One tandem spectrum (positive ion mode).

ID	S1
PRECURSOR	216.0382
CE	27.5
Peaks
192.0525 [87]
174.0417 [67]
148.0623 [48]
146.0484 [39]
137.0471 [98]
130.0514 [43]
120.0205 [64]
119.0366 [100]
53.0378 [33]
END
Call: Unknown.

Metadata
Organism listed for the study: Sesbania cannabina
Instrument: Q Exactive
Dataset: Reference metabolome of Sesbania cannabina, several tissues, redundant spectra removed
